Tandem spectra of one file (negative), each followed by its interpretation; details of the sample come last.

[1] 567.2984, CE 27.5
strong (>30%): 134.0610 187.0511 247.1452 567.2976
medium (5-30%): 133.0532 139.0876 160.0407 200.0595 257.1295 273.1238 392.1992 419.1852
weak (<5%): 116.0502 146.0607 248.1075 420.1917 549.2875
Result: Fragment formulas: 247.1452 C14H19N2O2-, 187.0511 C10H7N2O2-, 134.0610 C8H8NO-. C34H39N4O4-; most likely C34H40N4O4 as [M-H]-. No structure assigned. Likely class: Carboxylic acids and derivatives.
Possible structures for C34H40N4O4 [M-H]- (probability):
Scutianine L, CCC(C)C1N=C(O)C(NC(=O)C(Cc2ccccc2)N(C)C)C(c2ccccc2)Oc2ccc(cc2)C=CN=C1O, p=30%
Ceanothine E, CC(C)CC1NC(=O)C(NC(=O)C(Cc2ccccc2)N(C)C)C(c2ccccc2)Oc2ccc(cc2)C=CNC1=O, p=13%
other, p=57%

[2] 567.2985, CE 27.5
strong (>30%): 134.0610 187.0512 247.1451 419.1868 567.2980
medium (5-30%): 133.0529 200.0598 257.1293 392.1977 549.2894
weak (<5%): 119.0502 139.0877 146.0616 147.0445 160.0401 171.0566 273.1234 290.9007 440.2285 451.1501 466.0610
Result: C34H39N4O4-; most likely C34H40N4O4 as [M-H]-. No structure assigned. Likely class: Carboxylic acids and derivatives.
Possible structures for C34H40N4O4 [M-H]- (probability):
Scutianine L, CCC(C)C1N=C(O)C(NC(=O)C(Cc2ccccc2)N(C)C)C(c2ccccc2)Oc2ccc(cc2)C=CN=C1O, p=30%
Ceanothine E, CC(C)CC1NC(=O)C(NC(=O)C(Cc2ccccc2)N(C)C)C(c2ccccc2)Oc2ccc(cc2)C=CNC1=O, p=13%
other, p=57%

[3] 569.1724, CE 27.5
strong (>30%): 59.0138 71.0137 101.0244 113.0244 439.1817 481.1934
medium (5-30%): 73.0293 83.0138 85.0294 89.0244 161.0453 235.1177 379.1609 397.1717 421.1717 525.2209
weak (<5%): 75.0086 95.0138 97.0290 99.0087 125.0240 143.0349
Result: Ion formula C22H33O17-; adduct and structure open.

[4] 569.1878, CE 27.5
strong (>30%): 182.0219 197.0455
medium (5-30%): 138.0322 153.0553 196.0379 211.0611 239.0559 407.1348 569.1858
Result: C26H33O14-; most likely C26H34O14 as [M-H]-. No structure assigned. Likely class: Tannins.

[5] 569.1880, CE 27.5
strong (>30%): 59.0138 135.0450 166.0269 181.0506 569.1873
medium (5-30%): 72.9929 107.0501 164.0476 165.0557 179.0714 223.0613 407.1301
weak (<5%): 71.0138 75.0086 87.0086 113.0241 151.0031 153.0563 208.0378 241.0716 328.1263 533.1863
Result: C26H33O14-; most likely C26H34O14 as [M-H]-. No structure assigned.

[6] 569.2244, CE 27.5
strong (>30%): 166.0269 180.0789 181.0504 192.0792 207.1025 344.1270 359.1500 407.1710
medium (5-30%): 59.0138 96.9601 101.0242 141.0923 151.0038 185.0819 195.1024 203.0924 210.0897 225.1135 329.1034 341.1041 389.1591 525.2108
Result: Fragment formulas: 407.1710 C21H27O8-, 359.1500 C20H23O6-, 329.1034 C18H17O6-, 207.1025 C12H15O3-, 181.0504 C9H9O4-, 141.0923 C8H13O2-. Ion formula probably C27H37O13-.

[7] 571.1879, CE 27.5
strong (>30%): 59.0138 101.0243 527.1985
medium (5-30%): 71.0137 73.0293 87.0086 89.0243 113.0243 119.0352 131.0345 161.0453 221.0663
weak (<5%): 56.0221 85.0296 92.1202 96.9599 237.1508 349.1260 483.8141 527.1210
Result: Fragment formulas: 527.1985 C21H35O15-, 161.0453 C6H9O5-, 131.0345 C5H7O4-, 101.0243 C4H5O3-, 71.0137 C3H3O2-, 59.0138 C2H3O2-. Ion formula C22H35O17-; adduct and structure open.

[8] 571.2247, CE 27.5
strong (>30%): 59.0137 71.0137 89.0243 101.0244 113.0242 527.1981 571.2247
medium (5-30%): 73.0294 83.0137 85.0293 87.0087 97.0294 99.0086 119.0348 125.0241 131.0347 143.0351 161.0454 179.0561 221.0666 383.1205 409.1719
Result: Fragments: 101.0244 C4H5O3-, 71.0137 C3H3O2-. C23H39O16-; most likely C23H40O16 as [M-H]-. No structure assigned.

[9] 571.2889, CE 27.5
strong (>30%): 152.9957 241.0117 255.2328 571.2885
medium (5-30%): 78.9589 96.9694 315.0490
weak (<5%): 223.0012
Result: Fragments are those of a lysophosphatidylinositol. Mass fits LPI 16:0, C25H49O12P, as [M-H]-.

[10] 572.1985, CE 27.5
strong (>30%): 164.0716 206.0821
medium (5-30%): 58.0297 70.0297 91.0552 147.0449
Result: The ion is best explained as C25H34NO14-.

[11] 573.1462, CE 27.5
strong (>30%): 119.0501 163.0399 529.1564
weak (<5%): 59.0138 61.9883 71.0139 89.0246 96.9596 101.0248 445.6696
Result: Assigned ions: 529.1564 C23H29O14-, 119.0501 C8H7O-. C24H29O16-; most likely C24H30O16 as [M-H]-. No structure assigned.

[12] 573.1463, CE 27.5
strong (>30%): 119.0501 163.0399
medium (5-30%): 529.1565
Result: Main product ions: 529.1565 C23H29O14-, 163.0399 C9H7O3-, 119.0501 C8H7O-. C24H29O16-; most likely C24H30O16 as [M-H]-. No structure assigned.

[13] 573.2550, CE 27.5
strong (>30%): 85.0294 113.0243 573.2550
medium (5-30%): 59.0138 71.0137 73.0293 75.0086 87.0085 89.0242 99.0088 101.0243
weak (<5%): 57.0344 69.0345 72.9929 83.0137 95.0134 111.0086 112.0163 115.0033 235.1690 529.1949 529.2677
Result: Ion formula C27H41O13-; adduct and structure open.

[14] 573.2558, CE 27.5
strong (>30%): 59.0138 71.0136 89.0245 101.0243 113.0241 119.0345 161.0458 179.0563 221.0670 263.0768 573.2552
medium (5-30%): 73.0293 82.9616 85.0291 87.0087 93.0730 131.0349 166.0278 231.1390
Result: Fragments: 263.0768 C10H15O8-, 113.0241 C5H5O3-, 101.0243 C4H5O3-, 89.0245 C3H5O3-, 71.0136 C3H3O2-, 59.0138 C2H3O2-. Ion formula C27H41O13-; adduct and structure open.

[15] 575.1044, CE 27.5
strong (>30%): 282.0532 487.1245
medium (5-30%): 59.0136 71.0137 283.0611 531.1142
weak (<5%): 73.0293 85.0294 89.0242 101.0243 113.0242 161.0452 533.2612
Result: Peaks explained: 531.1142 C25H23O13-, 487.1245 C24H23O11-, 283.0611 C16H11O5-. Level 4: C26H24O15 | [M-H]-.

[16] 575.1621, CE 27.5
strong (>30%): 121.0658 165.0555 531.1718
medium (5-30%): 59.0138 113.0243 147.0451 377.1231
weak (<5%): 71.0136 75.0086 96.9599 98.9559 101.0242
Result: C24H31O16-; most likely C24H32O16 as [M-H]-. No structure assigned. Likely class: Organooxygen compounds.

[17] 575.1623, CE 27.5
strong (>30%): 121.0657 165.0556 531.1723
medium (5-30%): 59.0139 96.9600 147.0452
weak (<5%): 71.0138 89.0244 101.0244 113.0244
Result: Peaks explained: 531.1723 C23H31O14-, 165.0556 C9H9O3-, 121.0657 C8H9O-. C24H31O16-; most likely C24H32O16 as [M-H]-. No structure assigned. Likely class: Organooxygen compounds.

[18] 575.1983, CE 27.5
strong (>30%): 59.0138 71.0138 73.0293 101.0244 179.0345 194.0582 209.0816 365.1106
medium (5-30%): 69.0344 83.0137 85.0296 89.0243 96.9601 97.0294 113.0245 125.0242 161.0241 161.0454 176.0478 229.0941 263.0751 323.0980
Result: Main product ions: 73.0293 C3H5O2-, 59.0138 C2H3O2-. Ion formula C25H35O15-; adduct and structure open.

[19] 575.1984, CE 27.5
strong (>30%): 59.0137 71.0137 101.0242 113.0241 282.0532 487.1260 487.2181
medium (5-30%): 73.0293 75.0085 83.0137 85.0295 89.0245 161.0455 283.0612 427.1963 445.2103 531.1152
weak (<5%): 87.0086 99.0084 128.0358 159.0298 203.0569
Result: Ion formula probably C25H35O15-.

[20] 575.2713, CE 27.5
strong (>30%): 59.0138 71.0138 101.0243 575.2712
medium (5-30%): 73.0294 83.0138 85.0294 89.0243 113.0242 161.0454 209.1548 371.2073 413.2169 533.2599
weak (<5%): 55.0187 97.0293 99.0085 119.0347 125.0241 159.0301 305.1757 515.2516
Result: Fragment formulas: 533.2599 C25H41O12-, 113.0242 C5H5O3-, 101.0243 C4H5O3-, 85.0294 C4H5O2-, 71.0138 C3H3O2-, 59.0138 C2H3O2-. Ion formula C27H43O13-; adduct and structure open.

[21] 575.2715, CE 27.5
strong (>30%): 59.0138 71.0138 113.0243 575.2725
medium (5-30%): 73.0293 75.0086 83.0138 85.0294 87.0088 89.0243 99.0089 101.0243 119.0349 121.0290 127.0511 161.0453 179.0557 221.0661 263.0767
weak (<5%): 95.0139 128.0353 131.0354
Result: C27H43O13-; most likely C27H44O13 as [M-H]-. No structure assigned.

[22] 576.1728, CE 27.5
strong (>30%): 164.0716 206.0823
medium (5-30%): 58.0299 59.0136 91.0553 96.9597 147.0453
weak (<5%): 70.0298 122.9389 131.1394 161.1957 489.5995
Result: Level 4: C27H31NO13 | [M-H]-.

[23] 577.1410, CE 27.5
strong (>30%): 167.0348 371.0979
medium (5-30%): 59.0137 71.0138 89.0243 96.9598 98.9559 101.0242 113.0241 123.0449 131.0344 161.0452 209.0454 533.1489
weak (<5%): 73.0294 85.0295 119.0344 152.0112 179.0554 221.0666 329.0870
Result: C23H29O17-; most likely C23H30O17 as [M-H]-. No structure assigned.
Possible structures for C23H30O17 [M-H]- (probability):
COc1cc(C(=O)O)ccc1OC1OC(COC(=O)CC(=O)O)C(O)C(O)C1OC1OC(CO)C(O)C(O)C1O (in silico), p=8%
COc1cc(C(=O)O)ccc1OC1OC(CO)C(O)C(O)C1OC1OC(COC(=O)CC(=O)O)C(O)C(O)C1O (in silico), p=4%
COc1cc(C(=O)OC2OC(CO)C(O)C(O)C2OC2OC(COC(=O)CC(=O)O)C(O)C(O)C2O)ccc1O (in silico), p=3%
other, p=85%

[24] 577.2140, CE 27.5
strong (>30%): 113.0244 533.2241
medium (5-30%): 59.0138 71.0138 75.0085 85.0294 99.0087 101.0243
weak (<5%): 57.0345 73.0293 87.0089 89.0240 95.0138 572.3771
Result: Fragments: 533.2241 C24H37O13-, 113.0244 C5H5O3-, 85.0294 C4H5O2-. Ion formula probably C25H37O15-.

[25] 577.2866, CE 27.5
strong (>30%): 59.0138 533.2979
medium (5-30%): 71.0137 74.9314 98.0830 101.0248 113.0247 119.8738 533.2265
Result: Ion formula C27H45O13-; adduct and structure open.

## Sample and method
Source given for the study: Selaginella moellendorffii
Acquired on: Q Exactive
Study: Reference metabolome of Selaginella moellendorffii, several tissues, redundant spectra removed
